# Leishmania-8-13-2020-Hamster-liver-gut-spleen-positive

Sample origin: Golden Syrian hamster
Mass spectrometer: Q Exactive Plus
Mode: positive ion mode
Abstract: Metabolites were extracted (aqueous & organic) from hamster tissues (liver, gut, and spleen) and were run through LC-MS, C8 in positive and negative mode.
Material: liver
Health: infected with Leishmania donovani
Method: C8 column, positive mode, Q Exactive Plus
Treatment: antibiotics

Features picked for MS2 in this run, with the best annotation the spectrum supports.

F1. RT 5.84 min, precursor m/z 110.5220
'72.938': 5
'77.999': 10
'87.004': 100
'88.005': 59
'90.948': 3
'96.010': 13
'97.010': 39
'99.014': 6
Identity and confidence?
No confident match or formula.

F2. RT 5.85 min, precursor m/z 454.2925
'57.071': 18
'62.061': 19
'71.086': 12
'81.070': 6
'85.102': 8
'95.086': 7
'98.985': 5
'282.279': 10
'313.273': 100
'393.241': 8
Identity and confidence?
Fragments are those of a lysophosphatidylethanolamine. Mass fits LPE 16:0, C21H44NO7P, as [M+H]+.

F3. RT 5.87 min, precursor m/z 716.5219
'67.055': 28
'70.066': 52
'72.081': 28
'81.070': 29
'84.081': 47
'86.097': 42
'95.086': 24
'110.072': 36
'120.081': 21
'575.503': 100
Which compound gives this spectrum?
Fragments are those of a phosphatidylethanolamine. Mass fits PE 34:2, C39H74NO8P, as [M+H]+.

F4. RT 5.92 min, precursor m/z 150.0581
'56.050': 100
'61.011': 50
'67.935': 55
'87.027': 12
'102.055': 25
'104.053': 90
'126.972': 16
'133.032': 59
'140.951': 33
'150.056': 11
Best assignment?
C5H11NO2S, seen as [M+H]+; assigned to Methionine, CSCCC(N)C(=O)O. Confidence 1.00.
Chance of each structure for C5H11NO2S [M+H]+: Methionine, CSCCC(N)C(=O)O, p=1.00; none of these, p=0.00

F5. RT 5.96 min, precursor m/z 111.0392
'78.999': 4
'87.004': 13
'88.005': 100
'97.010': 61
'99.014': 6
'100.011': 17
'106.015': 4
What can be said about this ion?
No annotation.

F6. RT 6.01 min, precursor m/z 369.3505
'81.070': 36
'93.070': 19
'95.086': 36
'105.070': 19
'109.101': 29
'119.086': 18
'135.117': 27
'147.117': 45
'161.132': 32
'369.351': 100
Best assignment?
Fragments: 147.117 C11H15+, 81.070 C6H9+. Composition C27H45+; not identified further. Class: Steroids and steroid derivatives. Confidence 1.00.

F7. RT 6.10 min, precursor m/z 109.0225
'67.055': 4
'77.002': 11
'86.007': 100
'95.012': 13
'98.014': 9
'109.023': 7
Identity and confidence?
No confident match or formula.

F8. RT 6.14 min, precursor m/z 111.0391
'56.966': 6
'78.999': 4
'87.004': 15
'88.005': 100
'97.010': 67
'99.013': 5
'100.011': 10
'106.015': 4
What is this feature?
Unknown.

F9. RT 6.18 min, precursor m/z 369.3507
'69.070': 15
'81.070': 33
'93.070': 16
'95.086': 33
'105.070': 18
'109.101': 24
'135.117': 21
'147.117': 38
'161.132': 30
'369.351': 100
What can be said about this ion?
Fragments: 161.132 C12H17+, 147.117 C11H15+, 135.117 C10H15+, 109.101 C8H13+, 95.086 C7H11+, 81.070 C6H9+. Level 4: C27H45+.

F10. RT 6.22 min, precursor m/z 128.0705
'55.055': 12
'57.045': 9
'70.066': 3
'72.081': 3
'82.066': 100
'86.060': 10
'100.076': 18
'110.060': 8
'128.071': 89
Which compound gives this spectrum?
Assigned ions: 100.076 C5H10NO+, 86.060 C4H8NO+, 82.066 C5H8N+, 55.055 C4H7+. Composition C6H10NO2+; not identified further. Confidence 1.00.

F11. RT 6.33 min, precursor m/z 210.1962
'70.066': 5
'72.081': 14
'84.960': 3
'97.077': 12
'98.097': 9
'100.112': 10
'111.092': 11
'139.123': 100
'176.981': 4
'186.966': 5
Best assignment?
Assigned ions: 139.123 C8H15N2+, 72.081 C4H10N+. Composition C12H24N3+; not identified further. Confidence 0.98.

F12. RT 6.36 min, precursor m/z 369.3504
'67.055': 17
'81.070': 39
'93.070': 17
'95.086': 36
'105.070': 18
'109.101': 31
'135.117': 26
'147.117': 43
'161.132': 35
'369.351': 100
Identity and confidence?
Composition C27H45+; not identified further. Class: Steroids and steroid derivatives. Confidence 1.00.
